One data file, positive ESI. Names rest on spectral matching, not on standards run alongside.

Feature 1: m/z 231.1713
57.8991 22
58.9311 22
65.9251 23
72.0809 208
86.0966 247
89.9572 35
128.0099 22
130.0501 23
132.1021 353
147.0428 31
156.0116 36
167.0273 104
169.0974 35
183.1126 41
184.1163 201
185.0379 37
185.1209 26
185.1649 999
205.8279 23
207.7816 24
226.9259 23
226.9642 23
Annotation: C11H23N2O3+; most likely C11H22N2O3 as [M+H]+. No structure assigned. Likely class: Carboxylic acids and derivatives. Estimated probability 0.91. Retention 205 s.
Peak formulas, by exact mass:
- m/z 185.1649 C10H21N2O+ (CH2O2 lost)
- m/z 183.1126 C9H15N2O2+ (C2H8O lost)
- m/z 132.1021 C6H14NO2+ (C5H9NO lost)
- m/z 86.0966 C5H12N+
- m/z 72.0809 C4H10N+
Possible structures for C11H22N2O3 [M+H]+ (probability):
- Valylleucine, CC(C)CC(NC(=O)C(N)C(C)C)C(=O)O, p=15%
- 2-(2-aminopentanoylamino)-3-methylpentanoic acid, CCCC(N)C(=O)NC(C(=O)O)C(C)CC (in silico), p=4%
- Leucylvaline, CC(C)CC(N)C(=O)NC(C(=O)O)C(C)C, p=3%
- none of these, p=78%

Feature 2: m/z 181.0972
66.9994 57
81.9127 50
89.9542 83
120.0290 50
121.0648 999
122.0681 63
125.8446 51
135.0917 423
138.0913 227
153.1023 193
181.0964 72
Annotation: Composition C9H13N2O2+; not identified further. Estimated probability 1.00. Retention 312 s.
Peak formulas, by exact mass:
- m/z 181.0964 precursor
- m/z 153.1023 C8H13N2O+ (CO lost)
- m/z 138.0913 C8H12NO+ (HNCO lost)
- m/z 135.0917 C8H11N2+ (CH2O2 lost)
- m/z 121.0648 C8H9O+ (CH4N2O lost)

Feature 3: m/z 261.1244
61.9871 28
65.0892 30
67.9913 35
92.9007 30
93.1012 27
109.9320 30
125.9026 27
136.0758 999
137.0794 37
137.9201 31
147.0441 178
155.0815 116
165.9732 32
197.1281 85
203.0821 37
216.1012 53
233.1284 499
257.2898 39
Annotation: Ion formula probably C14H17N2O3+. Estimated probability 0.80. Retention 242 s.
Peak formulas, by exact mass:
- m/z 233.1284 C13H17N2O2+ (CO lost)
- m/z 155.0815 C7H11N2O2+
- m/z 147.0441 C9H7O2+
- m/z 136.0758 C8H10NO+

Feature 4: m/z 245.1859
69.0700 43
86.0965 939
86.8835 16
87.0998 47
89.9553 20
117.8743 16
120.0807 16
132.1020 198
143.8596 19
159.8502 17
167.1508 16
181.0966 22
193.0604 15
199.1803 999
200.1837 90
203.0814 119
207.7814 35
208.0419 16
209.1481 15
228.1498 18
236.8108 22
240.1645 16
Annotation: C12H25N2O3+; most likely C12H24N2O3 as [M+H]+. No structure assigned. Estimated probability 0.97. Retention 296 s.
Peak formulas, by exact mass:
- m/z 199.1803 C11H23N2O+ (CH2O2 lost)
- m/z 132.1020 C6H14NO2+
- m/z 86.0965 C5H12N+
- m/z 69.0700 C5H9+
Possible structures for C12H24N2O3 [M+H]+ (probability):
- H-Leu-Ile-OH, CCC(C)C(NC(=O)C(N)CC(C)C)C(=O)O, p=7%
- Isoleucylisoleucine, CCC(C)C(N)C(=O)NC(C(=O)O)C(C)CC, p=7%
- Leucylleucine, CC(C)CC(N)C(=O)NC(CC(C)C)C(=O)O, p=5%
- H-Ile-Leu-OH, CCC(C)C(N)C(=O)NC(CC(C)C)C(=O)O, p=4%
- none of these, p=77%

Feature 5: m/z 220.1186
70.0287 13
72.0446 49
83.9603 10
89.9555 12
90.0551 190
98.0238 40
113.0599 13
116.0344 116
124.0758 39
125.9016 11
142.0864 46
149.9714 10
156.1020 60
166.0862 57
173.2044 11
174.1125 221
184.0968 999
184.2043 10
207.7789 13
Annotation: Putatively pantothenic acid (C9H17NO5, [M+H]+): CC(C)(CO)C(O)C(=O)NCCC(=O)O. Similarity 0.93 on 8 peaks. Retention 134 s.
Peak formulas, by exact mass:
- m/z 184.0968 C9H14NO3+ (2 H2O lost)
- m/z 174.1125 C8H16NO3+ (CH2O2 lost)
- m/z 166.0862 C9H12NO2+ (3 H2O lost)
- m/z 156.1020 C8H14NO2+ (CH2O2 + H2O lost)
- m/z 116.0344 C4H6NO3+ (piece *C(=O)NCCC(=O)O)
- m/z 98.0238 C4H4NO2+
- m/z 90.0551 C3H8NO2+
- m/z 72.0446 C3H6NO+

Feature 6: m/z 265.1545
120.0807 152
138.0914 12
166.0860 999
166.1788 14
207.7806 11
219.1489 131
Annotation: C14H21N2O3+; most likely C14H20N2O3 as [M+H]+. No structure assigned. Likely class: Carboxylic acids and derivatives. Estimated probability 0.97. Retention 324 s.
Peak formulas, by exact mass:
- m/z 219.1489 C13H19N2O+ (CH2O2 lost)
- m/z 166.0860 C9H12NO2+ (C5H9NO lost)
- m/z 120.0807 C8H10N+
Possible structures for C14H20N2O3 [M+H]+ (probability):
- Valylphenylalanine, CC(C)C(N)C(=O)NC(Cc1ccccc1)C(=O)O, p=30%
- none of these, p=70%

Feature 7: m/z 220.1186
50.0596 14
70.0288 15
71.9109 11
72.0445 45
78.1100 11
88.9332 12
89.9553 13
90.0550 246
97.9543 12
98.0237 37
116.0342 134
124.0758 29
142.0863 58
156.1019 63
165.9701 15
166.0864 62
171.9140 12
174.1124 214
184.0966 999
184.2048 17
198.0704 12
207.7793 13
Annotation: [M+H]+, C9H17NO5, CC(C)(CO)C(O)C(=O)NCCC(=O)O, pantothenic acid [level 2]. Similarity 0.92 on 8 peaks. Retention 132 s.
Peak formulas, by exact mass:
- m/z 184.0966 C9H14NO3+ (2 H2O lost)
- m/z 174.1124 C8H16NO3+ (CH2O2 lost)
- m/z 166.0864 C9H12NO2+ (3 H2O lost)
- m/z 156.1019 C8H14NO2+ (CH2O2 + H2O lost)
- m/z 116.0342 C4H6NO3+ (piece *C(=O)NCCC(=O)O)
- m/z 98.0237 C4H4NO2+
- m/z 90.0550 C3H8NO2+
- m/z 72.0445 C3H6NO+

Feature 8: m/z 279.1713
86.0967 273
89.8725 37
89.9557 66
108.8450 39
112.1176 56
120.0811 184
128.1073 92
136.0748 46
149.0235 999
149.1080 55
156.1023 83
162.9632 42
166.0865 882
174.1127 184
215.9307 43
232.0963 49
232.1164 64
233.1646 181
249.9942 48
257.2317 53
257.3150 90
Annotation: C15H23N2O3+; most likely C15H22N2O3 as [M+H]+. No structure assigned. Estimated probability 0.88. Retention 385 s.
Peak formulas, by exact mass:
- m/z 233.1646 C14H21N2O+ (CH2O2 lost)
- m/z 174.1127 C8H16NO3+
- m/z 166.0865 C9H12NO2+
- m/z 156.1023 C8H14NO2+
- m/z 149.1080 C9H13N2+
- m/z 149.0235 C8H5O3+
- m/z 128.1073 C7H14NO+
- m/z 120.0811 C8H10N+
- m/z 86.0967 C5H12N+
Possible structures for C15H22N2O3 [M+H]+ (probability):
- H-Ile-Phe, CCC(C)C(N)C(=O)NC(Cc1ccccc1)C(=O)O, p=13%
- H-Leu-Phe-OH, CC(C)CC(N)C(=O)NC(Cc1ccccc1)C(=O)O, p=10%
- none of these, p=77%

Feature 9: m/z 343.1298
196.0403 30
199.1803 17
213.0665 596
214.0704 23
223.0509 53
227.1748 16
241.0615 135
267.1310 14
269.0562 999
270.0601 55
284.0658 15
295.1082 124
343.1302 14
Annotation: Level 4: C18H18N2O5 | [M+H]+. Retention 347 s.
Peak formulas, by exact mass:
- m/z 343.1302 precursor
- m/z 295.1082 C17H15N2O3+ (CH4O2 lost)
- m/z 269.0562 C14H9N2O4+ (C4H10O lost)
- m/z 241.0615 C13H9N2O3+
- m/z 223.0509 C13H7N2O2+
- m/z 213.0665 C12H9N2O2+

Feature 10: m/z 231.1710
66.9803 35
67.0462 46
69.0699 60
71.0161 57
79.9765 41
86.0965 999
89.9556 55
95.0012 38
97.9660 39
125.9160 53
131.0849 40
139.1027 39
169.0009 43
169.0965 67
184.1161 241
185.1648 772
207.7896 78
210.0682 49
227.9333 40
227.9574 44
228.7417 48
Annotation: C11H23N2O3+; most likely C11H22N2O3 as [M+H]+. No structure assigned. Estimated probability 0.98. Retention 170 s.
Peak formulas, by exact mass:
- m/z 185.1648 C10H21N2O+ (CH2O2 lost)
- m/z 131.0849 C10H11+
- m/z 86.0965 C5H12N+
- m/z 69.0699 C5H9+
Possible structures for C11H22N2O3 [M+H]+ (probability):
- Leucylvaline, CC(C)CC(N)C(=O)NC(C(=O)O)C(C)C, p=11%
- H-Ile-Val-OH, CCC(C)C(N)C(=O)NC(C(=O)O)C(C)C, p=10%
- none of these, p=79%

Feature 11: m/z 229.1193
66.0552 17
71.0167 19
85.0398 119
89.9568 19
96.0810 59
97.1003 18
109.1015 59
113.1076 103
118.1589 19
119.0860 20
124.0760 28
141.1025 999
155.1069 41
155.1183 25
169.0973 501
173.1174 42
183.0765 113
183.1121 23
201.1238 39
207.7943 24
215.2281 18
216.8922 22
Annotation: C10H17N2O4+; most likely C10H16N2O4 as [M+H]+. No structure assigned. Likely class: Carboxylic acids and derivatives. Estimated probability 0.96. Retention 245 s.
Peak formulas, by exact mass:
- m/z 183.0765 C8H11N2O3+ (C2H6O lost)
- m/z 173.1174 C9H17O3+ (CN2O lost)
- m/z 169.0973 C8H13N2O2+ (C2H4O2 lost)
- m/z 155.1069 C9H15O2+ (CH2N2O2 lost)
- m/z 141.1025 C7H13N2O+ (C3H4O3 lost)
- m/z 113.1076 C6H13N2+
- m/z 109.1015 C8H13+
- m/z 96.0810 C6H10N+
- m/z 85.0398 C3H5N2O+
Possible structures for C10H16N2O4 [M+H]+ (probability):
- CC(C)CC1NC(=O)C(CC(=O)O)NC1=O, p=31%
- none of these, p=69%

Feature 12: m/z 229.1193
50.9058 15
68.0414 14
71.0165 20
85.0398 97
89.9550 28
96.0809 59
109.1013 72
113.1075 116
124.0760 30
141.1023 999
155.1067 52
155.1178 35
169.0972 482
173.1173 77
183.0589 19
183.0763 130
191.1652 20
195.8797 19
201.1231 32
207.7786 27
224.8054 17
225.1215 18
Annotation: C10H17N2O4+; most likely C10H16N2O4 as [M+H]+. No structure assigned. Likely class: Carboxylic acids and derivatives. Estimated probability 0.97. Retention 243 s.
Peak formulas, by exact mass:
- m/z 183.0763 C8H11N2O3+ (C2H6O lost)
- m/z 173.1173 C9H17O3+ (CN2O lost)
- m/z 169.0972 C8H13N2O2+ (C2H4O2 lost)
- m/z 155.1067 C9H15O2+ (CH2N2O2 lost)
- m/z 141.1023 C7H13N2O+ (C3H4O3 lost)
- m/z 113.1075 C6H13N2+
- m/z 109.1013 C8H13+
- m/z 96.0809 C6H10N+
- m/z 85.0398 C3H5N2O+
Possible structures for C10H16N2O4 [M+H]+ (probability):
- CC(C)CC1NC(=O)C(CC(=O)O)NC1=O, p=31%
- none of these, p=69%

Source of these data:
Species named by the depositors: Actinobacteria
Study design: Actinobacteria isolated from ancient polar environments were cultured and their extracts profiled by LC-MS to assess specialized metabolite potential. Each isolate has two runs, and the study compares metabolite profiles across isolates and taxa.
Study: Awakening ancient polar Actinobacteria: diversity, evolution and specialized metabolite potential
